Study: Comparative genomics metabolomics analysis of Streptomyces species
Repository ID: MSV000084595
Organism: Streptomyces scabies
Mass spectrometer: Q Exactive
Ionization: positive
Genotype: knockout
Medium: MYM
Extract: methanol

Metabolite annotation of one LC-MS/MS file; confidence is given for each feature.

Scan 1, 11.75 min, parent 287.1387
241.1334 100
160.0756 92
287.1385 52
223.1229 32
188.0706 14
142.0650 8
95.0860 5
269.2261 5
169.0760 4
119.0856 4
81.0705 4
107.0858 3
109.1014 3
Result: Ion C16H19N2O3+, likely [M+H]+ of C16H18N2O3; structure open.
Ranked candidates for C16H18N2O3 [M+H]+: Cc1cc(C(=O)NC(C(=O)O)C(C)C)nc2ccccc12 (in silico): 15%; something else: 85%

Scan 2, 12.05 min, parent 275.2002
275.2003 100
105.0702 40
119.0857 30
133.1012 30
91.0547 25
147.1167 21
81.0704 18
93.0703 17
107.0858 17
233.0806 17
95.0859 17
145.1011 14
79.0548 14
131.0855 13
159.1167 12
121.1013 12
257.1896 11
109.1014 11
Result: Main product ions: 133.1012 C10H13+, 119.0857 C9H11+, 105.0702 C8H9+, 91.0547 C7H7+. Composition C18H27O2+; not identified further. Class: Fatty Acyls.

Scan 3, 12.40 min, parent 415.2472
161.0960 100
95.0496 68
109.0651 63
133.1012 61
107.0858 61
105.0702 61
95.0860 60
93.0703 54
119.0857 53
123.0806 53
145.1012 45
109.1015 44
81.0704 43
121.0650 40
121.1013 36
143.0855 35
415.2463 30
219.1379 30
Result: Peaks explained: 161.0960 C11H13O+, 133.1012 C10H13+, 109.0651 C7H9O+, 107.0858 C8H11+, 105.0702 C8H9+, 95.0496 C6H7O+. Composition C25H35O5+; not identified further.

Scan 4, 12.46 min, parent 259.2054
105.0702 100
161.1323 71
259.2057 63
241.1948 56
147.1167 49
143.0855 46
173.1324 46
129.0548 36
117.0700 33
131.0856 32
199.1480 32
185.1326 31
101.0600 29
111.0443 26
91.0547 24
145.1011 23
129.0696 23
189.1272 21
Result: Peaks explained: 241.1948 C18H25+, 161.1323 C12H17+, 105.0702 C8H9+. Composition C18H27O+; not identified further. Class: Fatty Acyls.

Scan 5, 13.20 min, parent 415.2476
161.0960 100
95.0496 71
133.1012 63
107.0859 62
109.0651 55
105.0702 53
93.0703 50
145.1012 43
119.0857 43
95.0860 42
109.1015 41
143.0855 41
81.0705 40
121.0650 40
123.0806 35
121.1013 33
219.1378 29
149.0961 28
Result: Main product ions: 161.0960 C11H13O+, 133.1012 C10H13+, 95.0496 C6H7O+. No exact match. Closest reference: Atranone B, COC1=C(C(C)C)C2CC=C(C)C3OC(C)(O)C4C(=O)OC(=C(C)CCC2(C)OC1=O)C34 ([M+H]+ 447.2377), shifted by -31.9898 (-O2). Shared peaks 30, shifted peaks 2. Ion C25H35O5+, neutral C25H34O5. Treat the relationship as a lead only.

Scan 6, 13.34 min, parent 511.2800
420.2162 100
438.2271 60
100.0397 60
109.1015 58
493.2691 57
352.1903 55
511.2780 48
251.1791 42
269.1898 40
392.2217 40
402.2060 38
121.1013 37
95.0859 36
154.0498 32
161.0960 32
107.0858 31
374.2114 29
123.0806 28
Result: Fragment formulas: 438.2271 C26H32NO5+, 420.2162 C26H30NO4+. Ion C29H39N2O6+, likely [M+H]+ of C29H38N2O6; structure open.
Ranked candidates for C29H38N2O6 [M+H]+: Maltophilin, CCC1CC2CC3C4CC=CC(=O)NCCC(O)C5NC(=O)C(=C(O)C=CC4CC(=O)C3C2C1C)C5=O: 10%; something else: 90%

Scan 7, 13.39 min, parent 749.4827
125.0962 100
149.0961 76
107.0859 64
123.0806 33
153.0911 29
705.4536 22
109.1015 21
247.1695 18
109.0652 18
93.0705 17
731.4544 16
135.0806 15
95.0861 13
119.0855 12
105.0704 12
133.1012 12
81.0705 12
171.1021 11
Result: Main product ions: 149.0961 C10H13O+, 125.0962 C8H13O+, 123.0806 C8H11O+, 107.0859 C8H11+. Composition C42H69O11+; not identified further.

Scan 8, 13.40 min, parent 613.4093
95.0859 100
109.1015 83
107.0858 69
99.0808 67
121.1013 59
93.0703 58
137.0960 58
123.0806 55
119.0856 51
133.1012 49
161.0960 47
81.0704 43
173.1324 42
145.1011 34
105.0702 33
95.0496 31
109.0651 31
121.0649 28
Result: Fragment formulas: 137.0960 C9H13O+, 121.1013 C9H13+, 109.1015 C8H13+, 107.0858 C8H11+, 95.0859 C7H11+, 93.0703 C7H9+. Level 3: related to the [M+H]+ ion of carbenoxolone, CC1(C(=O)O)CCC2(C)CCC3(C)C(=CC(=O)C4C5(C)CCC(OC(=O)CCC(=O)O)C(C)(C)C5CCC43C)C2C1, with +C3H6 (+42.0470 Da). (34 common, 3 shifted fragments) Formula C37H56O7, [M+H]+. The scaffold is a hypothesis.

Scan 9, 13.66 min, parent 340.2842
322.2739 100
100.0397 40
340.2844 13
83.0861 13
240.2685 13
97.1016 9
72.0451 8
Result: Fragment formulas: 322.2739 C20H36NO2+, 240.2685 C16H34N+, 100.0397 C4H6NO2+, 97.1016 C7H13+, 83.0861 C6H11+, 72.0451 C3H6NO+. Ion C20H38NO3+, likely [M+H]+ of C20H37NO3; structure open. Class: Fatty Acyls.
Ranked candidates for C20H37NO3 [M+H]+: CCCCCCC=CCCCCCCCCNC(=O)CCC(=O)O (in silico): 20%; something else: 80%

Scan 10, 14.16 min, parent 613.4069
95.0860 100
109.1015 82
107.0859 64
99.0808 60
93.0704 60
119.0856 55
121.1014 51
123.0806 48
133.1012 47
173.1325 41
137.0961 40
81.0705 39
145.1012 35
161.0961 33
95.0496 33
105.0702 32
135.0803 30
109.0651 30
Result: Fragments: 109.1015 C8H13+, 107.0859 C8H11+, 95.0860 C7H11+, 93.0704 C7H9+. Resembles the [M+H]+ spectrum of carbenoxolone (CC1(C(=O)O)CCC2(C)CCC3(C)C(=CC(=O)C4C5(C)CCC(OC(=O)CCC(=O)O)C(C)(C)C5CCC43C)C2C1, m/z 571.3629); the precursor differs by +C3H6. (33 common, 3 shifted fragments) Likely C37H56O7, observed as [M+H]+. Treat the relationship as a lead only.

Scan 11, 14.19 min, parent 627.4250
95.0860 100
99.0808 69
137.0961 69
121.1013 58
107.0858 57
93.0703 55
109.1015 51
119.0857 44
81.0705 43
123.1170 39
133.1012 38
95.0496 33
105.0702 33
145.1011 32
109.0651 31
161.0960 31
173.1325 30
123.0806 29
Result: Main product ions: 121.1013 C9H13+, 119.0857 C9H11+, 109.1015 C8H13+, 107.0858 C8H11+, 95.0860 C7H11+, 93.0703 C7H9+. Level 3: related to the [M+H]+ ion of carbenoxolone, CC1(C(=O)O)CCC2(C)CCC3(C)C(=CC(=O)C4C5(C)CCC(OC(=O)CCC(=O)O)C(C)(C)C5CCC43C)C2C1, with +C4H8 (+56.0626 Da). (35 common, 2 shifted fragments) That gives C38H58O7 ([M+H]+). Treat the relationship as a lead only.

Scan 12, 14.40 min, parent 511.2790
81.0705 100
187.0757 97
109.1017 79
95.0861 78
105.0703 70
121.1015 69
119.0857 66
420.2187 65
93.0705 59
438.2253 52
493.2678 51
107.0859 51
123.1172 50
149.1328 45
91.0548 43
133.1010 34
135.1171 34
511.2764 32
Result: Fragment formulas: 109.1017 C8H13+, 105.0703 C8H9+, 95.0861 C7H11+, 81.0705 C6H9+. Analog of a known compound (CC(=O)C1C(C)CC2C1C=CC1C3CC=CC(=O)NCCC(O)c4[nH]c(O)c(c4O)C(=O)C=CC3CC12); mass difference +2.0157, +H2. 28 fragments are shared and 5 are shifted. So [M+H]+ of C29H38N2O6. The link is tentative.

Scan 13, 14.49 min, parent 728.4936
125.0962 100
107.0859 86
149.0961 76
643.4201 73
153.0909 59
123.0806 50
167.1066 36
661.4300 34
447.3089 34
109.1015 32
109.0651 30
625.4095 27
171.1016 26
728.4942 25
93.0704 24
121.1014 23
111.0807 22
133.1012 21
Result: Peaks explained: 149.0961 C10H13O+, 125.0962 C8H13O+, 107.0859 C8H11+. Ion C39H70NO11+, likely [M+NH4]+ of C39H66O11; structure open.
Ranked candidates for C39H66O11 [M+NH4]+: O-Demethylabierixin, CC(=CC(C)C(=O)O)CCC(O)CC1CC(O)C(C)C2(O1)OC(C)(C1CCC(C)(C3OC(C4OC(O)(CO)C(C)CC4C)CC3C)O1)CC2C: 5%; C=CCOC(=O)C(C)C(OC)C(C)C1OC2(CCC(C)(C3CCC(CC)(C4OC(C5OC(O)(CO)C(C)CC5C)CC4C)O3)O2)CC(O)C1C: 4%; CC1CC(C)C(O)(CO)OC1C1CC(C)C(C2(C)CCC(C3(C)CC(C)C4(OC(CC5CCC(C)C(C(C)C(=O)O)O5)CC(O)C4C)O3)O2)O1 (in silico): 3%; something else: 88%

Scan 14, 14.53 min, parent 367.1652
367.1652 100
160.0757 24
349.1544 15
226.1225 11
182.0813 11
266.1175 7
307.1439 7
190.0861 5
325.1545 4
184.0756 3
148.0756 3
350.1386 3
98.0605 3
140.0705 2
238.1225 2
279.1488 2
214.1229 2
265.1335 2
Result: Main product ions: 349.1544 C21H21N2O3+, 307.1439 C19H19N2O2+, 266.1175 C17H16NO2+, 226.1225 C15H16NO+, 182.0813 C9H12NO3+, 160.0757 C10H10NO+. Ion C21H23N2O4+, likely [M+H]+ of C21H22N2O4; structure open.
Ranked candidates for C21H22N2O4 [M+H]+: Speradine a, CC(=O)C1=C(O)C2C3C4C(=O)N(C)c5cccc(c54)CC3C(C)(C)N2C1=O: 23%; something else: 77%

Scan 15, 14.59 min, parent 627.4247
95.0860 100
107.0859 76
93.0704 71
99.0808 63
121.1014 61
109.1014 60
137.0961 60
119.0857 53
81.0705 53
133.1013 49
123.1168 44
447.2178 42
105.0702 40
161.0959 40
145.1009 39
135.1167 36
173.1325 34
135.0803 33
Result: Fragment formulas: 107.0859 C8H11+, 95.0860 C7H11+. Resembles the [M+H]+ spectrum of carbenoxolone (CC1(C(=O)O)CCC2(C)CCC3(C)C(=CC(=O)C4C5(C)CCC(OC(=O)CCC(=O)O)C(C)(C)C5CCC43C)C2C1, m/z 571.3629); the precursor differs by +C4H8. 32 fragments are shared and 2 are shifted. That gives C38H58O7 ([M+H]+). The formula is firmer than the structure.

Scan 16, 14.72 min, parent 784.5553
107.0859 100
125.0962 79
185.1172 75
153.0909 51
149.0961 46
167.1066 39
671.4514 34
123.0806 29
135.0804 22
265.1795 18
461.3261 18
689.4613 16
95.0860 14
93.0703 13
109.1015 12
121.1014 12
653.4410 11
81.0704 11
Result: Peaks explained: 185.1172 C10H17O3+, 125.0962 C8H13O+, 107.0859 C8H11+. Ion C43H78NO11+, likely [M+NH4]+ of C43H74O11; structure open.

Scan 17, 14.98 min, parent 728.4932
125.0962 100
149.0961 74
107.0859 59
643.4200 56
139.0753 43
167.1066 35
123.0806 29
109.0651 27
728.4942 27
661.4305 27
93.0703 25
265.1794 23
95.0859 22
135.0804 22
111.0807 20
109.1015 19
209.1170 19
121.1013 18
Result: Assigned ions: 149.0961 C10H13O+, 125.0962 C8H13O+. Ion C39H70NO11+, likely [M+NH4]+ of C39H66O11; structure open.

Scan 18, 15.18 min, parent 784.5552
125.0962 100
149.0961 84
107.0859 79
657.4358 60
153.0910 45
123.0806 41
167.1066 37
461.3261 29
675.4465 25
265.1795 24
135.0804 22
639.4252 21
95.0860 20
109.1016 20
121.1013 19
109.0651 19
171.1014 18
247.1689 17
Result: Fragment formulas: 167.1066 C10H15O2+, 153.0910 C9H13O2+, 149.0961 C10H13O+, 125.0962 C8H13O+, 123.0806 C8H11O+, 107.0859 C8H11+. Ion C43H78NO11+, likely [M+NH4]+ of C43H74O11; structure open.

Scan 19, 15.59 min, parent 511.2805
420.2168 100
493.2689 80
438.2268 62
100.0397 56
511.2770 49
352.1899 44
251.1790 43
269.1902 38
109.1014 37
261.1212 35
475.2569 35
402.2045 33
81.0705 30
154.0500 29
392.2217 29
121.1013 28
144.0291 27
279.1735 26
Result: Peaks explained: 493.2689 C29H37N2O5+, 438.2268 C26H32NO5+, 420.2168 C26H30NO4+. Ion C29H39N2O6+, likely [M+H]+ of C29H38N2O6; structure open.
Ranked candidates for C29H38N2O6 [M+H]+: Maltophilin, CCC1CC2CC3C4CC=CC(=O)NCCC(O)C5NC(=O)C(=C(O)C=CC4CC(=O)C3C2C1C)C5=O: 10%; something else: 90%

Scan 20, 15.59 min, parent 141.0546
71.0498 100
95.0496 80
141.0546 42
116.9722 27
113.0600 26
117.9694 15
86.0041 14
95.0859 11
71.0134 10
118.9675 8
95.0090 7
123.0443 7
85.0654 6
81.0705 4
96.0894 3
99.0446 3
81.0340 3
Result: Assigned ions: 95.0496 C6H7O+, 71.0498 C4H7O+. Composition C7H9O3+; not identified further.

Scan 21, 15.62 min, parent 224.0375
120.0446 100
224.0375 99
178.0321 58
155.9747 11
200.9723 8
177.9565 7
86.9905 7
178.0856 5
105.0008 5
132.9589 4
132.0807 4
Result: Assigned ions: 178.0321 C9H8NOS+, 120.0446 C7H6NO+, 105.0008 C3H5O2S+, 86.9905 C3H3OS+. [M+H]+ of Dihydroaeruginoic acid (C10H9NO3S); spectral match. O=C(O)C1CSC(c2ccccc2O)=N1. (Organic acids and derivatives / Carboxylic acids and derivatives)

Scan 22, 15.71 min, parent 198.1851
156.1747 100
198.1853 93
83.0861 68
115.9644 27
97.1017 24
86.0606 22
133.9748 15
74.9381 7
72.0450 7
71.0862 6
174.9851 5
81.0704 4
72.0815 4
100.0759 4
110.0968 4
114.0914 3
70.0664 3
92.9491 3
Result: Main product ions: 156.1747 C10H22N+, 83.0861 C6H11+. Ion C12H24NO+, likely [M+H]+ of C12H23NO; structure open.

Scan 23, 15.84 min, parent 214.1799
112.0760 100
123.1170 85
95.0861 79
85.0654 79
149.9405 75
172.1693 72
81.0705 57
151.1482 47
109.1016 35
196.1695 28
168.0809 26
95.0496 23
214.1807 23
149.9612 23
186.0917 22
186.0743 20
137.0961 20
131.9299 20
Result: Fragments: 123.1170 C9H15+, 112.0760 C6H10NO+. Composition C12H24NO2+; not identified further.

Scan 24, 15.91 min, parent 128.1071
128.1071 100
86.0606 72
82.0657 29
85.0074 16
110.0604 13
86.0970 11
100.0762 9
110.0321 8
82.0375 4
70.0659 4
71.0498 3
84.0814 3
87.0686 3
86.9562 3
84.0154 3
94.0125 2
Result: Assigned ions: 86.0606 C4H8NO+, 82.0657 C5H8N+. Composition C7H14NO+; not identified further.

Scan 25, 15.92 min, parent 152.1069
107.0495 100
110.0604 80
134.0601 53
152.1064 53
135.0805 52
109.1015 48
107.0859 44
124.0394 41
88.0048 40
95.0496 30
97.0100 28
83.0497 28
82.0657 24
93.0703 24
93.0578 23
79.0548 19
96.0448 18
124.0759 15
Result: Fragments: 110.0604 C6H8NO+, 107.0495 C7H7O+. Composition C9H14NO+; not identified further.

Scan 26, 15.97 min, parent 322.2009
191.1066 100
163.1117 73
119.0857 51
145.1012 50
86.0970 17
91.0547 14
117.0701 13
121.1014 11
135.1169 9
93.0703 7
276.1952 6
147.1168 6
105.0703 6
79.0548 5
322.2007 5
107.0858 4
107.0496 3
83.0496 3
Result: Fragments: 191.1066 C12H15O2+, 163.1117 C11H15O+. [M+H]+ of CFA-L-isoleucine (C18H27NO4); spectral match. C(=O)(O)C(NC(=O)C1=CC(CC)CC2C(=O)CCC12)C(C)CC Ambiguous: CCC1CC2C(=O)CCC2C(C(=O)N=C(C(=O)O)C(C)CC)C1 fits too. (Organic acids and derivatives > Carboxylic acids and derivatives)
